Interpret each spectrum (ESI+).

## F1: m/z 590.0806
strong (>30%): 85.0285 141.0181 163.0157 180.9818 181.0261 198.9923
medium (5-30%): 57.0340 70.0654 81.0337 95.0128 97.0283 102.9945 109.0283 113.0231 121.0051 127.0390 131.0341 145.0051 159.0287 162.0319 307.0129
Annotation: Ion C18H31Cl3NO14+, likely [M+NH4]+ of C18H27Cl3O14; structure open. Observed at 2.4 min.
Chance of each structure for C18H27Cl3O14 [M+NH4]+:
- 24% O=C(O)C1OC(OCC2OC(OC3(CCl)OC(CCl)C(O)C3O)C(O)C(O)C2Cl)C(O)C(O)C1O
- 3% O=C(O)C1OC(OC2C(OC3(CCl)OC(CCl)C(O)C3O)OC(CO)C(Cl)C2O)C(O)C(O)C1O (in silico)
- 73% not listed

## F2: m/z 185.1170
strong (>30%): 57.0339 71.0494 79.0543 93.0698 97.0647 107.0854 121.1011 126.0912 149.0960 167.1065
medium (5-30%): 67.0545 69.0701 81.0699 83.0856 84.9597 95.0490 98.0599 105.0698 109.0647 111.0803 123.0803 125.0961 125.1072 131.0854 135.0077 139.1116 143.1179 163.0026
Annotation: Ion formula C10H17O3+; adduct and structure open. Observed at 2.5 min.

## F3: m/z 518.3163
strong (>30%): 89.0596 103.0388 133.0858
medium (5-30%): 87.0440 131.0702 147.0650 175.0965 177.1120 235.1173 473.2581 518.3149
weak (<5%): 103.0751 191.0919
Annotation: Ion C22H48NO12+, likely [M+NH4]+ of C22H44O12; structure open. Likely class: Carboxylic acids and derivatives. Observed at 2.8 min.
Chance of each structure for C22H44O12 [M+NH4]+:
- 20% CCOC(=O)COCCOCCOCCOCCOCCOCCOCCOCCOCCO (in silico)
- 3% COC(=O)CCOCCOCCOCCOCCOCCOCCOCCOCCOCCO
- 77% not listed

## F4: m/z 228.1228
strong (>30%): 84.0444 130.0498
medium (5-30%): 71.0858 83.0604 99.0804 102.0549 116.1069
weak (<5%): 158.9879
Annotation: Ion formula C11H18NO4+; adduct and structure open. Observed at 2.2 min.

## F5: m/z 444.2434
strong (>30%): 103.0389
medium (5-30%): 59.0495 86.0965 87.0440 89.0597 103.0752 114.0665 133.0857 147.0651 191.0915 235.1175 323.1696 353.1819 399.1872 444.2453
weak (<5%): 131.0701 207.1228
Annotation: Ion C18H38NO11+, likely [M+NH4]+ of C18H34O11; structure open. Observed at 2.5 min.
Chance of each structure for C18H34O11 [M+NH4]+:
- 12% CCOC(=O)COCCOCCOCCOCCOCCOCCOCC(=O)O (in silico)
- 5% COC(=O)COCCOCCOCCOCCOCCOCCOCC(=O)OC
- 5% COC(=O)CCOCCOCCOCCOCCOCCOCCOCC(=O)O
- 78% not listed

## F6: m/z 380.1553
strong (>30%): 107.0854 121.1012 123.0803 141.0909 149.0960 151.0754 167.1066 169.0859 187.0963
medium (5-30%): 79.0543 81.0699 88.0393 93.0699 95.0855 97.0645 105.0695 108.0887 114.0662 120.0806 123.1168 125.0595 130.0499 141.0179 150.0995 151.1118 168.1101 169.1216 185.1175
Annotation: Main product ions: 187.0963 C9H15O4+, 169.0859 C9H13O3+, 151.0754 C9H11O2+, 123.0803 C8H11O+. Ion formula C15H26NO10+; adduct and structure open. Observed at 2.4 min.

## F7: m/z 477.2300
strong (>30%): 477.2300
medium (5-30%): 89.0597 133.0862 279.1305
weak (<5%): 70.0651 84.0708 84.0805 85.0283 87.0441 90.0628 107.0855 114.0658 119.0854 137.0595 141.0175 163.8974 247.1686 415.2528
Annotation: Ion C20H38NaO11+, likely [M+Na]+ of C20H38O11; structure open. This ion alone may not settle the call. Observed at 2.6 min.

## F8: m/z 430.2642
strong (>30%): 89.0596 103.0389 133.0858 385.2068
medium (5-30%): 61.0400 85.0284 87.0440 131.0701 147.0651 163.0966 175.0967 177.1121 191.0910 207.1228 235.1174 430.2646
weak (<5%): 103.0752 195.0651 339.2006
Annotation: Peaks explained: 385.2068 C16H33O10+, 177.1121 C8H17O4+, 133.0858 C6H13O3+, 103.0389 C4H7O3+, 89.0596 C4H9O2+, 87.0440 C4H7O2+. Ion C18H40NO10+, likely [M+NH4]+ of C18H36O10; structure open. Observed at 2.5 min.
Chance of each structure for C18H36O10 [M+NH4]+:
- 35% CCOC(=O)COCCOCCOCCOCCOCCOCCOCCO
- 13% COC(=O)CCOCCOCCOCCOCCOCCOCCOCCO
- 52% not listed

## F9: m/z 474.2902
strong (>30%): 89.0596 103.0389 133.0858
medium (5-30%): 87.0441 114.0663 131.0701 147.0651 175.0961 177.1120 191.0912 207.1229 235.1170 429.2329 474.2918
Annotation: Fragments: 429.2329 C18H37O11+, 177.1120 C8H17O4+, 133.0858 C6H13O3+, 103.0389 C4H7O3+, 89.0596 C4H9O2+, 87.0441 C4H7O2+. Ion C20H44NO11+, likely [M+NH4]+ of C20H40O11; structure open. Observed at 2.6 min.
Chance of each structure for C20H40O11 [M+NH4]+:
- 19% CCOC(=O)COCCOCCOCCOCCOCCOCCOCCOCCO (in silico)
- 81% not listed

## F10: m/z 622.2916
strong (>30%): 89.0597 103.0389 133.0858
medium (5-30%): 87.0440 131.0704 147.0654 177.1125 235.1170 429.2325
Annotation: Ion C24H48NO17+, likely [M+NH4]+ of C24H44O17; structure open. Observed at 2.5 min.
Chance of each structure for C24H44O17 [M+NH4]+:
- 14% O=C(COCCOCCOCCOCCOCCOCCOCCOCCO)OC1OC(C(=O)O)C(O)C(O)C1O (in silico)
- 86% not listed

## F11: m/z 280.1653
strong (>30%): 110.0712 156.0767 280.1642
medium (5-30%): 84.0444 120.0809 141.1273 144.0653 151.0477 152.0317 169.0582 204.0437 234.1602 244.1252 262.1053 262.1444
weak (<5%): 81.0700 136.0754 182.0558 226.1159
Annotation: [M+H]+ of C14H21N3O3. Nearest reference: FA 8:1 amide of histidine; the fit is partial. The chain is known only by its carbons and double bonds. Observed at 2.6 min.

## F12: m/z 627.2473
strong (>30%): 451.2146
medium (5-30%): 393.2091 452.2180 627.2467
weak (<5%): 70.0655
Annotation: Ion C24H44NaO17+, likely [M+Na]+ of C24H44O17; structure open. This ion alone may not settle the call. Observed at 2.5 min.

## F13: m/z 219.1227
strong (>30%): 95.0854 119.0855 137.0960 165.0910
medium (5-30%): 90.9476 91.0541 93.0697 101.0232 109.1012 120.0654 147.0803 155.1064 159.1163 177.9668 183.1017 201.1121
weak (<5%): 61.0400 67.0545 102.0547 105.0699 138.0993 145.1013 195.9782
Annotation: Ion C10H19O5+, likely [M+H]+ of C10H18O5; structure open. Observed at 2.7 min.

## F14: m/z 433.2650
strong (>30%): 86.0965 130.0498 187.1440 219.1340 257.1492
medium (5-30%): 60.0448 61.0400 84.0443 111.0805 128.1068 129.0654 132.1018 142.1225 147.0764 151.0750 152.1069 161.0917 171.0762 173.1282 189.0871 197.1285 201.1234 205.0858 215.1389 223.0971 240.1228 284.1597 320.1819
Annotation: Ion C19H37N4O7+, likely [M+H]+ of C19H36N4O7; structure open. Observed at 2.5 min.

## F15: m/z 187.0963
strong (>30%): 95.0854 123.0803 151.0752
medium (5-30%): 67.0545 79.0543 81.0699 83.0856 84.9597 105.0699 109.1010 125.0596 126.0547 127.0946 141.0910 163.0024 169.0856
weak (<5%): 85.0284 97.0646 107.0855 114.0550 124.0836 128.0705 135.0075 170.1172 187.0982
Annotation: Ion formula C9H15O4+; adduct and structure open. Observed at 2.8 min.

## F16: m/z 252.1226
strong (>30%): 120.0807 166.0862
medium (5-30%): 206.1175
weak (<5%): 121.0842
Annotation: Main product ions: 206.1175 C12H16NO2+, 166.0862 C9H12NO2+, 120.0807 C8H10N+. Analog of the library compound (CCC(=O)NC(Cc1ccccc1)C(=O)O); mass difference +30.0106, +CH2O. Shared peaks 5, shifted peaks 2. That gives C13H17NO4 ([M+H]+). Observed at 2.6 min.

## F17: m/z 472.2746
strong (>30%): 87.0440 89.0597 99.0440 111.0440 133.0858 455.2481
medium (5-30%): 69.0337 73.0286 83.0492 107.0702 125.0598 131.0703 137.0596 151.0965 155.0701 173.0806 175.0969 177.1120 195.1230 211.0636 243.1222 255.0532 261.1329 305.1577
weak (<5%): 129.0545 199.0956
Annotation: Ion C20H42NO11+, likely [M+NH4]+ of C20H38O11; structure open. Observed at 2.6 min.
Chance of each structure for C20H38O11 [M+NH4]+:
- 12% OCCOCCOCCOCCOC1COC2C(OCCOCCOCCO)COC12 (in silico)
- 3% OCCOCCOCCOCCOC=COC=COCCOCCOCCOCCO (in silico)
- 85% not listed

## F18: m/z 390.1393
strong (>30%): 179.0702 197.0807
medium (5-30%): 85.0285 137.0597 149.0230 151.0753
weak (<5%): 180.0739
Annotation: Ion C16H24NO10+, likely [M+NH4]+ of C16H20O10; structure open. Likely class: Organooxygen compounds. Observed at 2.3 min.

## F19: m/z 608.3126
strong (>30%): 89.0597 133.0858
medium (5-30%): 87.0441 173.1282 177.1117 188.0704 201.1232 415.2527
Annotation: Ion C24H50NO16+, likely [M+NH4]+ of C24H46O16; structure open. Likely class: Organooxygen compounds. Observed at 2.5 min.
Chance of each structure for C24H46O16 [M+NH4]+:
- 12% O=C(O)C1OC(OCCOCCOCCOCCOCCOCCOCCOCCOCCO)C(O)C(O)C1O (in silico)
- 88% not listed

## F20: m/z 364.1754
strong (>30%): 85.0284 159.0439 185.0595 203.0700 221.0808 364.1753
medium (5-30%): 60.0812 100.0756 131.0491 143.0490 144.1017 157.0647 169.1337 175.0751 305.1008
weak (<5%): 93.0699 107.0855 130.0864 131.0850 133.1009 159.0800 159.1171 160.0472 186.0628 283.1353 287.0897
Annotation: Ion C19H26NO6+, likely [M+H]+ of C19H25NO6; structure open. Observed at 2.8 min.

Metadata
Organism: Homo sapiens
MS platform: Q Exactive
Run details: clinical group: type 1 diabetes, overweight; material: urine; method: C18 RP-UHPLC, positive mode, Q Exactive
Title: IIN - Seed Urine Data
